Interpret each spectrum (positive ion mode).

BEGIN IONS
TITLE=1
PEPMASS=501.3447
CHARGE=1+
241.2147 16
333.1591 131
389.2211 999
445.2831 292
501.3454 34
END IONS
C31H50O3P+; most likely C31H49O3P as [M+H]+. No structure assigned. (p = 0.97). Retention time: 30.7 min.
Peak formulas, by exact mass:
501.3454: C31H50O3P+ (precursor)
445.2831: C27H42O3P+ (loss of C4H8)
389.2211: C23H34O3P+
333.1591: C19H26O3P+

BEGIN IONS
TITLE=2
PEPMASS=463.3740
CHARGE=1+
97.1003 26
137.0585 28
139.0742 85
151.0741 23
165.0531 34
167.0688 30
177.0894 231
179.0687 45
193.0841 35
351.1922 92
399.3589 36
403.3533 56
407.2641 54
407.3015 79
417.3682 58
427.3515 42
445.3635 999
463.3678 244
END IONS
C29H51O4+; most likely C29H50O4 as [M+H]+. No structure assigned. (p = 0.86). Retention time: 31.2 min.
Peak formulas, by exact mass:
445.3635: C29H49O3+ (loss of H2O)
417.3682: C28H49O2+ (loss of CH2O2)
403.3533: C27H47O2+ (loss of C2H4O2)
179.0687: C10H11O3+
177.0894: C11H13O2+
139.0742: C8H11O2+
Ranked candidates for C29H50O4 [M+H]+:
CC1=C(C)C(=O)C2(CCC(C)(O)CCCC(C)CCCC(C)CCCC(C)C)OC2(C)C1=O (0.12)
Alpha-Tocospiro A, CC(=O)C1(O)C(C)=C(C)C(=O)C12CCC(C)(CCCC(C)CCCC(C)CCCC(C)C)O2 (0.11)
CC1=C(CCC(C)(O)CCCC(C)CCCC(C)CCCC(C)C)C(=O)C2(C)OC2(C)C1=O (0.11)
CC(=O)C12OC(C)(CCCC(C)CCCC(C)CCCC(C)C)CCC1(O)C(=O)C(C)=C2C (0.05)
CC1=C2CCC(C)(CCCC(C)CCCC(C)CCCC(C)C)OC23OC3(C)C(C)(O)C1=O (0.03)
other (0.58)

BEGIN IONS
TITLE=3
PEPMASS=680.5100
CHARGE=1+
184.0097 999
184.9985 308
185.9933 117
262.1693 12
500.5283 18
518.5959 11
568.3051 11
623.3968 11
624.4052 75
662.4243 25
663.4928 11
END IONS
Unassigned. Retention time: 32.2 min.

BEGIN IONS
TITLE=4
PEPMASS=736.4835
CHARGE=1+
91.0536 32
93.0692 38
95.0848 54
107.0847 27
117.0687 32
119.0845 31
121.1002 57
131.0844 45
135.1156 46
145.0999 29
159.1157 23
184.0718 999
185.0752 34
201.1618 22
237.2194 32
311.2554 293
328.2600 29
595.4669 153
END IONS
The ion is C41H71NO8P+. (p = 1.00). Retention time: 32.3 min.
Peak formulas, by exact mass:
595.4669: C39H63O4+
311.2554: C19H35O3+
184.0718: C5H15NO4P+
135.1156: C10H15+
131.0844: C10H11+
121.1002: C9H13+
95.0848: C7H11+

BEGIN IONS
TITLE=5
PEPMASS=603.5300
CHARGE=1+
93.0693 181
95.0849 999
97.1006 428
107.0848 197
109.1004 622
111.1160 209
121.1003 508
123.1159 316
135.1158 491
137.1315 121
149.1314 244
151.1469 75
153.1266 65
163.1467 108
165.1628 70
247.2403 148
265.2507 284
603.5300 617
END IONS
C39H71O4+; most likely C39H72O5 as [M+H-H2O]+. No structure assigned. Likely class: Glycerolipids. (p = 0.90). Retention time: 32.4 min.
Peak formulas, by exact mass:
603.5300: C39H71O4+ (precursor)
265.2507: C18H33O+
247.2403: C18H31+
165.1628: C12H21+
163.1467: C12H19+
153.1266: C10H17O+
151.1469: C11H19+
149.1314: C11H17+
137.1315: C10H17+
135.1158: C10H15+
123.1159: C9H15+
121.1003: C9H13+
111.1160: C8H15+
109.1004: C8H13+
107.0848: C8H11+
97.1006: C7H13+
95.0849: C7H11+
93.0693: C7H9+

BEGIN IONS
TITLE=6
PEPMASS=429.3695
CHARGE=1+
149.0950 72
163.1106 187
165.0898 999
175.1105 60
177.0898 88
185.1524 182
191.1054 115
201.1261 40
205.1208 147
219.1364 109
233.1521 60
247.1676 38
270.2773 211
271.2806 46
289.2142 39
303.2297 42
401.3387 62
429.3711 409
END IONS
The ion is C29H49O2+. Likely class: Prenol lipids. (p = 0.99). Retention time: 32.6 min.
Peak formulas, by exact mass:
429.3711: C29H49O2+ (precursor)
401.3387: C27H45O2+ (loss of C2H4)
303.2297: C20H31O2+
233.1521: C15H21O2+
219.1364: C14H19O2+
205.1208: C13H17O2+
191.1054: C12H15O2+
185.1524: C11H21O2+
177.0898: C11H13O2+
175.1105: C12H15O+
165.0898: C10H13O2+
163.1106: C11H15O+
149.0950: C10H13O+

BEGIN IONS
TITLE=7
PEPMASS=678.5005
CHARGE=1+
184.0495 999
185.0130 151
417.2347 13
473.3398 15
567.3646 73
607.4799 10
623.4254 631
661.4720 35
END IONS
The ion is C36H73NO8P+. Likely class: Glycerophospholipids. (p = 0.98). Retention time: 33.0 min.
Peak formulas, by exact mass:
184.0495: C12H8O2+•

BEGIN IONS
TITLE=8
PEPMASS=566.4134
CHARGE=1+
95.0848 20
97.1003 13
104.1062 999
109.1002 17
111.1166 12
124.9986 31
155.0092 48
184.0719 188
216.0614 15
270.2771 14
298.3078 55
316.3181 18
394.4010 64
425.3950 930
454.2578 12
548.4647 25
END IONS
The ion is C29H61NO7P+. Likely class: Glycerophospholipids. (p = 1.00). Retention time: 34.2 min.
Peak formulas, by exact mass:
425.3950: C27H53O3+
394.4010: C26H52NO+
298.3078: C19H40NO+
184.0719: C5H15NO4P+
155.0092: C3H8O5P+
104.1062: C5H14NO+

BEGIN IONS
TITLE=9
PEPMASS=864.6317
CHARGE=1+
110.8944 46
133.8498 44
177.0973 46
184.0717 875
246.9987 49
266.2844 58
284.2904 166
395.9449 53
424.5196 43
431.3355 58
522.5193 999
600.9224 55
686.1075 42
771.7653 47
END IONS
Unknown. Retention time: 35.4 min.

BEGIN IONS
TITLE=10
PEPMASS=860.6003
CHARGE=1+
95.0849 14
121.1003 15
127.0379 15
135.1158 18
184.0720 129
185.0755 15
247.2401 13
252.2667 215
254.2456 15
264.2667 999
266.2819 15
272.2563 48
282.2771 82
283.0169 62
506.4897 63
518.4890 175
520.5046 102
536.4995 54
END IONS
C46H86NO13+; most likely C46H85NO13 as [M+H]+. No structure assigned. (p = 0.99). Retention time: 35.5 min.
Peak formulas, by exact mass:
536.4995: C34H66NO3+
520.5046: C34H66NO2+
518.4890: C34H64NO2+
506.4897: C33H64NO2+
282.2771: C18H36NO+
272.2563: C16H34NO2+
264.2667: C18H34N+
252.2667: C17H34N+
184.0720: C9H12O4+•

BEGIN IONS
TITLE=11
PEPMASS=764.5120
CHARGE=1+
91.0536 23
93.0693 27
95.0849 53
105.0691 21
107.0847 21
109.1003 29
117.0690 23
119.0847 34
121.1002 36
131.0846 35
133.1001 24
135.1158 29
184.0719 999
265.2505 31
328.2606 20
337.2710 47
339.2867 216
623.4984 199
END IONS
The ion is C43H75NO8P+. Likely class: Glycerophospholipids. (p = 0.98). Retention time: 36.4 min.
Peak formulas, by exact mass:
623.4984: C41H67O4+
339.2867: C21H39O3+
337.2710: C21H37O3+
184.0719: C5H15NO4P+
95.0849: C7H11+

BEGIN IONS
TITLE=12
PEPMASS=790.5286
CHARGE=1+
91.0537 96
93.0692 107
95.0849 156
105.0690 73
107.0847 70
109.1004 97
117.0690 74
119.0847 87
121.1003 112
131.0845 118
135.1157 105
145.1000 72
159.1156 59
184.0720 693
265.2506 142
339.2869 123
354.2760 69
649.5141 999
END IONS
The ion is C45H77NO8P+. Likely class: Glycerophospholipids. (p = 1.00). Retention time: 38.7 min.
Peak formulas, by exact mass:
649.5141: C43H69O4+
354.2760: C24H36NO+
339.2869: C21H39O3+
265.2506: C18H33O+
184.0720: C5H15NO4P+
159.1156: C12H15+
145.1000: C11H13+
135.1157: C10H15+
131.0845: C10H11+
121.1003: C9H13+
119.0847: C9H11+
117.0690: C9H9+
109.1004: C8H13+
107.0847: C8H11+
105.0690: C8H9+
95.0849: C7H11+
93.0692: C7H9+
91.0537: C7H7+

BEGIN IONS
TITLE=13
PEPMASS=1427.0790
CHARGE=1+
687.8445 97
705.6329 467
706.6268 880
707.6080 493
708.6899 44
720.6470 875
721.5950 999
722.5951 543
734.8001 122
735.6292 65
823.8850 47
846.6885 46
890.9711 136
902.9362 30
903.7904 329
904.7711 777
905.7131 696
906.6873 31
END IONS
No confident match or formula. Retention time: 39.2 min.

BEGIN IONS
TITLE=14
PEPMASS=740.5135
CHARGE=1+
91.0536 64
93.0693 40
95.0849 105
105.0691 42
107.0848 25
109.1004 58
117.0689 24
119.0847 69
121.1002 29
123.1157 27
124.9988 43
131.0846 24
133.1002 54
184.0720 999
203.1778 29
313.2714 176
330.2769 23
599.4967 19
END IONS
The ion is C41H75NO8P+. Likely class: Glycerophospholipids. (p = 1.00). Retention time: 39.3 min.
Peak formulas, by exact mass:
313.2714: C19H37O3+
184.0720: C5H15NO4P+
133.1002: C10H13+
124.9988: C2H6O4P+
119.0847: C9H11+
109.1004: C8H13+
105.0691: C8H9+
95.0849: C7H11+
93.0693: C7H9+
91.0536: C7H7+

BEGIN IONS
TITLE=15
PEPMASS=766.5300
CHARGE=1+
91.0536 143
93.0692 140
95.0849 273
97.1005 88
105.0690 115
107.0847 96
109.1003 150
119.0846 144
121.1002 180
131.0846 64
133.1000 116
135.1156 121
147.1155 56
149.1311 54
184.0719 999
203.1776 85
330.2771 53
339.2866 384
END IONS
The ion is C43H77NO8P+. Likely class: Glycerophospholipids. (p = 0.99). Retention time: 39.8 min.
Peak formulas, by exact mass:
339.2866: C21H39O3+
330.2771: C22H36NO+
203.1776: C15H23+
184.0719: C5H15NO4P+
149.1311: C11H17+
147.1155: C11H15+
135.1156: C10H15+
133.1000: C10H13+
131.0846: C10H11+
121.1002: C9H13+
119.0846: C9H11+
109.1003: C8H13+
107.0847: C8H11+
105.0690: C8H9+
97.1005: C7H13+
95.0849: C7H11+
93.0692: C7H9+
91.0536: C7H7+

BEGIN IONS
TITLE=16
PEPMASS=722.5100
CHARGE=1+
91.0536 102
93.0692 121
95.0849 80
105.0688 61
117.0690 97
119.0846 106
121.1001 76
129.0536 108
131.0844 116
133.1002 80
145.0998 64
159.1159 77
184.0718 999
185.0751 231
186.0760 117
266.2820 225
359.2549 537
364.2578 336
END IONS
The ion is C41H73NO7P+. Likely class: Glycerophospholipids. (p = 1.00). Retention time: 39.8 min.
Peak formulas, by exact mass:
364.2578: C18H39NO4P+
359.2549: C23H35O3+
266.2820: C18H36N+
184.0718: C5H15NO4P+
159.1159: C12H15+
145.0998: C11H13+
133.1002: C10H13+
131.0844: C10H11+
129.0536: C6H9O3+
121.1001: C9H13+
119.0846: C9H11+
117.0690: C9H9+
105.0688: C8H9+
95.0849: C7H11+
93.0692: C7H9+
91.0536: C7H7+

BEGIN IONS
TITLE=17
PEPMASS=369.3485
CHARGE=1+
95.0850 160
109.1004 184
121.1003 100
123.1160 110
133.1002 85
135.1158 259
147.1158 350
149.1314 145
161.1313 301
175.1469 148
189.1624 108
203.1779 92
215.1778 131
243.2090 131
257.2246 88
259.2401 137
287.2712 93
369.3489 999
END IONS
The ion is C27H45+. Likely class: Steroids and steroid derivatives. (p = 1.00). Retention time: 40.1 min.
Peak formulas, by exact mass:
369.3489: C27H45+ (precursor)
287.2712: C21H35+ (loss of C6H10)
259.2401: C19H31+
257.2246: C19H29+
243.2090: C18H27+
215.1778: C16H23+
203.1779: C15H23+
189.1624: C14H21+
175.1469: C13H19+
161.1313: C12H17+
149.1314: C11H17+
147.1158: C11H15+
135.1158: C10H15+
133.1002: C10H13+
123.1160: C9H15+
121.1003: C9H13+
109.1004: C8H13+
95.0850: C7H11+

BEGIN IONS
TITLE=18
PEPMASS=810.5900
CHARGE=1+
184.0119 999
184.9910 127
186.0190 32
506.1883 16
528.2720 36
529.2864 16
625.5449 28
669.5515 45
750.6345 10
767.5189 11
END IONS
No annotation. Retention time: 40.2 min.

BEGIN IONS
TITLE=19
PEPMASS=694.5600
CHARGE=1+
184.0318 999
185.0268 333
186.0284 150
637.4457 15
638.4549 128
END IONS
Not annotated. Retention time: 40.9 min.

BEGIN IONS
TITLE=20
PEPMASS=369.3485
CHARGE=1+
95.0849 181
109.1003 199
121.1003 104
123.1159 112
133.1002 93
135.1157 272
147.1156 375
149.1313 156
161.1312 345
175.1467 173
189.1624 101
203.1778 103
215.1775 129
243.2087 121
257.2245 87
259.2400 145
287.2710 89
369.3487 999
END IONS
The ion is C27H45+. (p = 1.00). Retention time: 41.1 min.
Peak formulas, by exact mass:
369.3487: C27H45+ (precursor)
287.2710: C21H35+ (loss of C6H10)
259.2400: C19H31+
257.2245: C19H29+
243.2087: C18H27+
215.1775: C16H23+
203.1778: C15H23+
189.1624: C14H21+
175.1467: C13H19+
161.1312: C12H17+
149.1313: C11H17+
147.1156: C11H15+
135.1157: C10H15+
133.1002: C10H13+
123.1159: C9H15+
121.1003: C9H13+
109.1003: C8H13+
95.0849: C7H11+

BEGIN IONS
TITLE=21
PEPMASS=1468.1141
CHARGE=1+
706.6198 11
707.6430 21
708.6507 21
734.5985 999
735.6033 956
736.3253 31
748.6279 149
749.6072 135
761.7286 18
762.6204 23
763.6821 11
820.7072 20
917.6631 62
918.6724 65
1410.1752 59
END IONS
Not annotated. Retention time: 42.6 min.

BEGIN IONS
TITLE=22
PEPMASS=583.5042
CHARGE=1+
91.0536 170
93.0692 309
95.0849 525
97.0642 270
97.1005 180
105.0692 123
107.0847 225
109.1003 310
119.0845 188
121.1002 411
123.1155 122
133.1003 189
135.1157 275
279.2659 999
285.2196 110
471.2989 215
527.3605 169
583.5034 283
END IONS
Ion formula probably C39H67O3+. (p = 0.51). Retention time: 43.1 min.
Peak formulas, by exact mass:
583.5034: C39H67O3+ (precursor)
285.2196: C20H29O+
279.2659: C19H35O+
135.1157: C10H15+
133.1003: C10H13+
123.1155: C9H15+
121.1002: C9H13+
119.0845: C9H11+
109.1003: C8H13+
107.0847: C8H11+
105.0692: C8H9+
97.1005: C7H13+
97.0642: C6H9O+
95.0849: C7H11+
93.0692: C7H9+
91.0536: C7H7+

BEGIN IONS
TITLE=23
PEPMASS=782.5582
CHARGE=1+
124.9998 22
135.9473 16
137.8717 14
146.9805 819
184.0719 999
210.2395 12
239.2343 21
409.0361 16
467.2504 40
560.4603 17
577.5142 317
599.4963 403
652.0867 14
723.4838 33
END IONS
The ion is C42H82NNaO8P+. Likely class: Glycerophospholipids. (p = 0.97). Retention time: 43.3 min.
Peak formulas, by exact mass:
467.2504: C23H41NaO6P+
146.9805: C2H5NaO4P+

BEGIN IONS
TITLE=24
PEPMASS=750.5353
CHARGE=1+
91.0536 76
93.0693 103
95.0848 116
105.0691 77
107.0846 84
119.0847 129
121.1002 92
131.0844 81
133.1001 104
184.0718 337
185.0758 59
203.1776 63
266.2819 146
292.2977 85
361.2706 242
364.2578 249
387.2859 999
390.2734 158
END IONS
The ion is C43H77NO7P+. (p = 1.00). Retention time: 44.2 min.
Peak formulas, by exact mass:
390.2734: C20H41NO4P+
387.2859: C25H39O3+
364.2578: C18H39NO4P+
361.2706: C23H37O3+
292.2977: C20H38N+
266.2819: C18H36N+
203.1776: C15H23+
184.0718: C5H15NO4P+
133.1001: C10H13+
131.0844: C10H11+
121.1002: C9H13+
119.0847: C9H11+
107.0846: C8H11+
105.0691: C8H9+
95.0848: C7H11+
93.0693: C7H9+
91.0536: C7H7+

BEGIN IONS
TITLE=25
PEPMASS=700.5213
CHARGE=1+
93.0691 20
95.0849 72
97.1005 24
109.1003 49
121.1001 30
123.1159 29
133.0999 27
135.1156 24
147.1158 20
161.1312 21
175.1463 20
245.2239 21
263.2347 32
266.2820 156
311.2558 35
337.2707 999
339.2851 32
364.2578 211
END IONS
[M+H]+ of PE O-34:3, C39H74NO7P; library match, given at the level the spectrum supports. Compound class: ether phosphatidylethanolamine. Retention time: 44.6 min.
Peak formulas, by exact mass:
364.2578: C18H39NO4P+
337.2707: C21H37O3+
266.2820: C18H36N+
263.2347: C18H31O+
245.2239: C18H29+
175.1463: C13H19+
161.1312: C12H17+
147.1158: C11H15+
135.1156: C10H15+
133.0999: C10H13+
123.1159: C9H15+
121.1001: C9H13+
109.1003: C8H13+
97.1005: C7H13+
95.0849: C7H11+
93.0691: C7H9+

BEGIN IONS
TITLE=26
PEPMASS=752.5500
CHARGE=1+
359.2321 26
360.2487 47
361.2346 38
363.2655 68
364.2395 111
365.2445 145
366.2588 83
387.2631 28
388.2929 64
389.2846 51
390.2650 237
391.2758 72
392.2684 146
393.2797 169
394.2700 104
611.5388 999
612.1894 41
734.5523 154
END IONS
Not annotated. Retention time: 45.1 min.

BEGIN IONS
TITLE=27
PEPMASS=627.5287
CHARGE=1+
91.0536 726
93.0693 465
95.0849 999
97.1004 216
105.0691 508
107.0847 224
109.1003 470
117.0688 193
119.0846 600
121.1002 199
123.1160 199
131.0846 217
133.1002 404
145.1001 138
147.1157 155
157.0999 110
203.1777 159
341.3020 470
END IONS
C41H71O4+; most likely C41H72O5 as [M+H-H2O]+. No structure assigned. Likely class: Glycerolipids. (p = 0.95). Retention time: 45.6 min.
Peak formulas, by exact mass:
341.3020: C21H41O3+
203.1777: C15H23+
157.0999: C12H13+
147.1157: C11H15+
145.1001: C11H13+
133.1002: C10H13+
131.0846: C10H11+
123.1160: C9H15+
121.1002: C9H13+
119.0846: C9H11+
117.0688: C9H9+
109.1003: C8H13+
107.0847: C8H11+
105.0691: C8H9+
97.1004: C7H13+
95.0849: C7H11+
93.0693: C7H9+
91.0536: C7H7+

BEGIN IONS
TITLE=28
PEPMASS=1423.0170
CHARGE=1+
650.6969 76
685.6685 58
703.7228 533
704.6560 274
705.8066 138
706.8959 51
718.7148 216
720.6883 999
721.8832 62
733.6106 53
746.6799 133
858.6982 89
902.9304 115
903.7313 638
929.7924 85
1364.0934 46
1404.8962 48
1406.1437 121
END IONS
Unknown. Retention time: 47.7 min.

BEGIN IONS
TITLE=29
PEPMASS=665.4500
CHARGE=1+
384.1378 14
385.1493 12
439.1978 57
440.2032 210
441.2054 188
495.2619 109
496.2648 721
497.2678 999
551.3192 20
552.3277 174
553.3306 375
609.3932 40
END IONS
Not annotated. Retention time: 48.1 min.

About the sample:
Organism: Homo sapiens
Acquired on: LTQ Orbitrap Velos
Preparation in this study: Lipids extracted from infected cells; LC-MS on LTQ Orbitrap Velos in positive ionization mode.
Sample: treatment: icSARS-CoV infection; method: lipidomics, positive ionization, LTQ Orbitrap Velos; dose: MOI 5; time: 60 h post-infection; material: cells; strain: 2B4
Dataset: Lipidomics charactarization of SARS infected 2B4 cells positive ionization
